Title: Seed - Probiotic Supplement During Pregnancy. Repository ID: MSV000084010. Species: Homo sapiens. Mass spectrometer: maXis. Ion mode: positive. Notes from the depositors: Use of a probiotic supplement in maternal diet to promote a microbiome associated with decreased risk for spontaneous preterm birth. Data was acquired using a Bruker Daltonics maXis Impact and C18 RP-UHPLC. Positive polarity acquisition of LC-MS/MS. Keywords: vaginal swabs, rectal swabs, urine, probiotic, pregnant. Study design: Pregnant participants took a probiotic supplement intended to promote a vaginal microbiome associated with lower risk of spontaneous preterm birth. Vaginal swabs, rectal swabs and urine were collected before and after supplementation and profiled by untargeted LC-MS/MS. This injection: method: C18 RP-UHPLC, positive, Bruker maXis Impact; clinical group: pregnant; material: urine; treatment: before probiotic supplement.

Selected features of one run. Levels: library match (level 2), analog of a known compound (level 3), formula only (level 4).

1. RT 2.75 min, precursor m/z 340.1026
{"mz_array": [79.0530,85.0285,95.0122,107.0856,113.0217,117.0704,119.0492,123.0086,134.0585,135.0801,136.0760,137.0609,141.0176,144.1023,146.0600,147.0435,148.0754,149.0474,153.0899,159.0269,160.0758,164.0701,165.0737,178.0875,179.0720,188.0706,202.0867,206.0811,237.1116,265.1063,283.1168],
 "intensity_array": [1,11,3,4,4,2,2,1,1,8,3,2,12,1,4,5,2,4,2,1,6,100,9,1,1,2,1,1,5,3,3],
 "ion": ["","C4H5O2+","","C8H11+","","","","","","C9H11O+","","","C6H5O4+","","C9H8NO+","C9H7O2+","","","","","C10H10NO+","C9H10NO2+","","","","","","","C13H17O4+","",""]}
Identity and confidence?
C15H18NO8+; most likely C15H17NO8 as [M+H]+. No structure assigned.
Ranked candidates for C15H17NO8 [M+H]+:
O=C1CCc2cc(OC3OC(C(=O)O)C(O)C(O)C3O)ccc2N1 (0.29)
C=CC(=O)Nc1ccc(OC2OC(C(=O)O)C(O)C(O)C2O)cc1 (0.04)
5-Hydroxy-6-methoxyindole glucuronide, COc1cc2[nH]ccc2cc1OC1OC(C(=O)O)C(O)C(O)C1O (0.04)
not listed (0.63)

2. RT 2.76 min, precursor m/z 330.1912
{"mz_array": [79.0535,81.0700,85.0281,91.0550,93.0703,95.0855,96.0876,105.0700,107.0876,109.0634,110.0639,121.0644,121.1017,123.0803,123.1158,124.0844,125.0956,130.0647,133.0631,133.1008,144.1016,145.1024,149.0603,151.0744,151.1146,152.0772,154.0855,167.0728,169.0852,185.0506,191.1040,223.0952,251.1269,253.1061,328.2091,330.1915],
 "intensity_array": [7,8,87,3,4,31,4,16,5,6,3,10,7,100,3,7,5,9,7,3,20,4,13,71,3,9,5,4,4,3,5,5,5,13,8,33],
 "ion": ["C6H7+","C6H9+","C4H5O2+","","C7H9+","C7H11+","","C8H9+","","","","C8H9O+","C9H13+","C8H11O+","","","C8H13O+","C9H8N+","","","C7H14NO2+","","C9H9O2+","C9H11O2+","","","C8H12NO2+","","C9H13O3+","","","","C14H19O4+ (loss of C2H9NO2)","C13H17O5+ (loss of C3H11NO)","","C16H28NO6+ precursor"]}
Identity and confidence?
[M+H]+ of CAR 9:2;O2, C16H27NO6 (rule-based lipid annotation).

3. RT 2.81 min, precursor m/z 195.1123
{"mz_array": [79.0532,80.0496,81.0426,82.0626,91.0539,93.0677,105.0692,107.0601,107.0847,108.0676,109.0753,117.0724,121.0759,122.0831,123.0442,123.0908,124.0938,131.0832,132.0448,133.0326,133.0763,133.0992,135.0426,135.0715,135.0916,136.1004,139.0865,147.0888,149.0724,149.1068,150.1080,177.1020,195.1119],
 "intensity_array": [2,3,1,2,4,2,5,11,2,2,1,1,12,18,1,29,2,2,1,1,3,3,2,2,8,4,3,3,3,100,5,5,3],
 "ion": ["C6H7+","","","","C7H7+","","C8H9+ (loss of C2H6N2O2)","","","","","","C7H9N2+ (loss of C3H6O2)","C7H10N2+•","","C7H11N2+ (loss of C3H4O2)","","","","","","","","","C8H11N2+ (loss of C2H4O2)","","","","","C9H13N2+ (loss of CH2O2)","","C10H13N2O+ (loss of H2O)","C10H15N2O2+ precursor"]}
What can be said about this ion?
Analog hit: 2-Hydroxy-N-phenylpropanamide | CC(O)C(=O)Nc1ccccc1 | [M+H]+ | delta +29.0265 | +CH3N. Ion C10H15N2O2+, neutral C10H14N2O2. The formula is firmer than the structure.

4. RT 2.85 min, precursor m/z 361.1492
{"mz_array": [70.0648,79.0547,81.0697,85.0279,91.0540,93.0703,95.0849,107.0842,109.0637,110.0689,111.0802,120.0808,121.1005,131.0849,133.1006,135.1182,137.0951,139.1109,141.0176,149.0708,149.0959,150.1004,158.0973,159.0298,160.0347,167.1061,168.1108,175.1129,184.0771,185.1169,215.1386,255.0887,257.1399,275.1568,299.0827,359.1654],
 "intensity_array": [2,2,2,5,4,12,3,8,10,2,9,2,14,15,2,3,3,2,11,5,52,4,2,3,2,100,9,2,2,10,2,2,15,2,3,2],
 "ion": ["","","","C4H5O2+","","C7H9+","","","C7H9O+","","C7H11O+","","C9H13+","C10H11+","","","","","C6H5O4+","","C10H13O+","","","","","C10H15O2+","","","","C10H17O3+","","","","","",""]}
What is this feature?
Ion formula C16H25O9+; adduct and structure open.

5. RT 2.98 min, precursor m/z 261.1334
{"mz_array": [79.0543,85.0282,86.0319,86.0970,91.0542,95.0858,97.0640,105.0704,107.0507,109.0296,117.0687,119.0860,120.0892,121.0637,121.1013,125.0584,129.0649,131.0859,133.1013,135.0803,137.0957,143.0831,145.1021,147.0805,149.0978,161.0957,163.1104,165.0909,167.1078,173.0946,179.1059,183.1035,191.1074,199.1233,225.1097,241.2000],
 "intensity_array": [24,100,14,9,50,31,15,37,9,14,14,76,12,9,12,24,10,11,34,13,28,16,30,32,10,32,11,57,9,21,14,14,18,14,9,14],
 "ion": ["C6H7+","C4H5O2+","","","C7H7+","C7H11+","C6H9O+","C8H9+","","","C9H9+","C9H11+","","C8H9O+","C9H13+","","","C10H11+","C10H13+","C9H11O+","C9H13O+","","","C10H11O+","","C11H13O+","","C10H13O2+ (loss of C2H8O4)","","","C11H15O2+ (loss of CH6O4)","","","","",""]}
Best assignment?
C12H21O6+; most likely C12H20O6 as [M+H]+. No structure assigned.

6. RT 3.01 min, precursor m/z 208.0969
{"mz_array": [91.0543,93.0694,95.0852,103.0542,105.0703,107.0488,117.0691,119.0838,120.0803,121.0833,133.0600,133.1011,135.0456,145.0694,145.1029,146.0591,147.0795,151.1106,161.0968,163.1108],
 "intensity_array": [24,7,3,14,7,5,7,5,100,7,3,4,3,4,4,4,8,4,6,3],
 "ion": ["C7H7+","C7H9+","","C8H7+","C8H9+","C7H7O+","C9H9+ (loss of C2H5NO3)","","C8H10N+ (loss of C3H4O3)","","","","","","","C9H8NO+ (loss of C2H6O2)","C10H11O+ (loss of CH3NO2)","","",""]}
Which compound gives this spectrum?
C11H14NO3+; most likely C11H13NO3 as [M+H]+. No structure assigned.
Ranked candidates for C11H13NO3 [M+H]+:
N-acetylphenylalanine, CC(=O)NC(Cc1ccccc1)C(=O)O (0.17)
not listed (0.83)

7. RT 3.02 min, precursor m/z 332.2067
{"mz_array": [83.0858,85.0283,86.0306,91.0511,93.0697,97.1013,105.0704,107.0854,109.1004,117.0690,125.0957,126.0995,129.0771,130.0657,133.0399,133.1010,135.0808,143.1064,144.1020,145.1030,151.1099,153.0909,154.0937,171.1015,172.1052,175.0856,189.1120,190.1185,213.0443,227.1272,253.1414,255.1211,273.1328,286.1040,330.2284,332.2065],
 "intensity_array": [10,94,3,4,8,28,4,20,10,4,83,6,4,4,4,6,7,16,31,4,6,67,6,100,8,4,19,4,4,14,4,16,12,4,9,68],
 "ion": ["C6H11+","C4H5O2+","","","C7H9+","C7H13+","","C8H11+","C8H13+","C9H9+","C8H13O+","","","C9H8N+","","C10H13+","C9H11O+","C8H15O2+","C7H14NO2+","","","C9H13O2+","","C9H15O3+","","","C9H17O4+","","","C12H19O4+","","C13H19O5+ (loss of C3H11NO)","C13H21O6+ (loss of C3H9N)","","","C16H30NO6+ precursor"]}
Which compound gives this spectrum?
CAR 9:1;O2, C16H29NO6, [M+H]+; acylcarnitine by its class-specific fragments.

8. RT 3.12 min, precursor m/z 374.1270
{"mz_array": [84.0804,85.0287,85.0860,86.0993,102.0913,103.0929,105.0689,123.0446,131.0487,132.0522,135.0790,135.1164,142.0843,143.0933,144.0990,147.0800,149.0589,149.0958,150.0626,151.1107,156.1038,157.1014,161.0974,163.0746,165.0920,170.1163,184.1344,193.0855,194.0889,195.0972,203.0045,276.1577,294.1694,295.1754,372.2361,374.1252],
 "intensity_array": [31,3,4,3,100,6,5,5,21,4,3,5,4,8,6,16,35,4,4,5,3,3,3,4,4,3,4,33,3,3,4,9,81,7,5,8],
 "ion": ["C5H10N+","","","","C5H12NO+","","C8H9+","C7H7O2+","C9H7O+","","","C10H15+","","","","C10H11O+","C9H9O2+","","","C10H15O+","","","","","","","","C11H13O3+","","","","C16H22NO3+ (loss of H2O4S)","C16H24NO4+ (loss of SO3)","","","C16H24NO7S+ precursor"]}
What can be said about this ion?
C16H24NO7S+; most likely C16H23NO7S as [M+H]+. No structure assigned.
Ranked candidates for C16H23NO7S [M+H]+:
O=C(CCCCc1ccc(O)c(OS(=O)(=O)O)c1)N1CCC(O)CC1 (0.46)
O=C(CCCCc1ccc(O)c(OS(=O)(=O)O)c1)N1CCCC(O)C1 (in silico) (0.03)
not listed (0.51)

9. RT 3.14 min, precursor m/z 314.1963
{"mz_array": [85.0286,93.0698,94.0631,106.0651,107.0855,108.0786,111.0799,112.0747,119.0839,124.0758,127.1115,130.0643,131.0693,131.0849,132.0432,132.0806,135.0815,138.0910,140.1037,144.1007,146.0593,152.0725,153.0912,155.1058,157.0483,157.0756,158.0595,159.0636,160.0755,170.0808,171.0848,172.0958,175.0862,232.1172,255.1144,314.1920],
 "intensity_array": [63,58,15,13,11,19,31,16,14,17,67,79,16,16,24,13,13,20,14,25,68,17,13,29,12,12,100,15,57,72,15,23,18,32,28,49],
 "ion": ["C4H5O2+","C7H9+","","C7H8N+","C8H11+","","C7H11O+","C6H10NO+","","C7H10NO+","C8H15O+","C9H8N+","","C10H11+","C8H6NO+","C9H10N+","","C8H12NO+","","C7H14NO2+","C9H8NO+","","C9H13O2+","C9H15O2+","C7H9O4+","","C10H8NO+","","C10H10NO+","C8H12NO3+","","C8H14NO3+","","C10H18NO5+ (loss of C6H10)","","C16H28NO5+ precursor"]}
Best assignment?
[M+H]+ of CAR 9:2;O, C16H27NO5 (rule-based lipid annotation). The places of the oxygens and of any double bond are not determined.

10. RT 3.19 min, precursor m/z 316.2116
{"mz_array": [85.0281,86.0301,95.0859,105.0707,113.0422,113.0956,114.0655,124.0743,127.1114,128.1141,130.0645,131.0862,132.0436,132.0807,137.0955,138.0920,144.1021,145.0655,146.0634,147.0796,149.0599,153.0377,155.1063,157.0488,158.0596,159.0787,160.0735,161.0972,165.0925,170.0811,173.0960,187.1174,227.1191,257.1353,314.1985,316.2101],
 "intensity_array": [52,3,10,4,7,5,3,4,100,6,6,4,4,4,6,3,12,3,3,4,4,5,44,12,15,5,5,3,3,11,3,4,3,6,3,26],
 "ion": ["C4H5O2+","","C7H11+","","","C7H13O+","","","C8H15O+","","C9H8N+","C10H11+","C8H6NO+","C9H10N+","C9H13O+","","C7H14NO2+","","","","C9H9O2+","","C9H15O2+","C7H9O4+","C10H8NO+","","","","","C8H12NO3+","","","","","","C16H30NO5+ precursor"]}
Annotation?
Level 3: CAR 9:1;O | C16H29NO5 | [M+H]+.

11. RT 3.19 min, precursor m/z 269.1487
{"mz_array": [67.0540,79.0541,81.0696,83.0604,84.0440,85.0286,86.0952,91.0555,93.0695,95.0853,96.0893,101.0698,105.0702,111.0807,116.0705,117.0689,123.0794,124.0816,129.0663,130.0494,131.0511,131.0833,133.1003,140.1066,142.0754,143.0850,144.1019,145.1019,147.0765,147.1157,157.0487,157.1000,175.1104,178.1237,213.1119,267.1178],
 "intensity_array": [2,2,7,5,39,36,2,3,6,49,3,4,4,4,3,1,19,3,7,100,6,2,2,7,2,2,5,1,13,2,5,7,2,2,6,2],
 "ion": ["","","","C4H7N2+","C4H6NO+","C4H5O2+","","","","C7H11+","","C4H9N2O+","","","","","C8H11O+","","C5H9N2O2+","C5H8NO3+","","","","C8H14NO+","","","","","C5H11N2O3+","","","","","","",""]}
What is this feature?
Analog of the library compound (CCCC=CC(=O)NC(CCC(N)=O)C(=O)O); mass difference +26.0157, +C2H2. Formula C13H20N2O4, [M+H]+. Treat the relationship as a lead only.

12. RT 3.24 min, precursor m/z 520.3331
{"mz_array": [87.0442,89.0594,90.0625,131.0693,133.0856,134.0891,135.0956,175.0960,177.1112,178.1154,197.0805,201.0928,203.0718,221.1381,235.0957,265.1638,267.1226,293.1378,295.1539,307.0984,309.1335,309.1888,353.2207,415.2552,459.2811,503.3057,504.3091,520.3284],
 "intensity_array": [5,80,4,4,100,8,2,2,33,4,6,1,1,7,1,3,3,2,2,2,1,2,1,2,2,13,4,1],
 "ion": ["C4H7O2+","C4H9O2+ (*CCOCCO)","","C6H11O3+","C6H13O3+ (*CCOCCOCCO)","","","C8H15O4+","C8H17O4+ (*CCOCCOCCOCCO)","","","","","C10H21O5+ (*CCOCCOCCOCCOCCO)","","","","","","","","","","","","C22H47O12+ (loss of NH3)","","C22H50NO12+ precursor"]}
What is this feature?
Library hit: undecaethylene glycol; C22H46O12; [M+NH4]+; C(COCCO)OCCOCCOCCOCCOCCOCCOCCOCCOCCO.
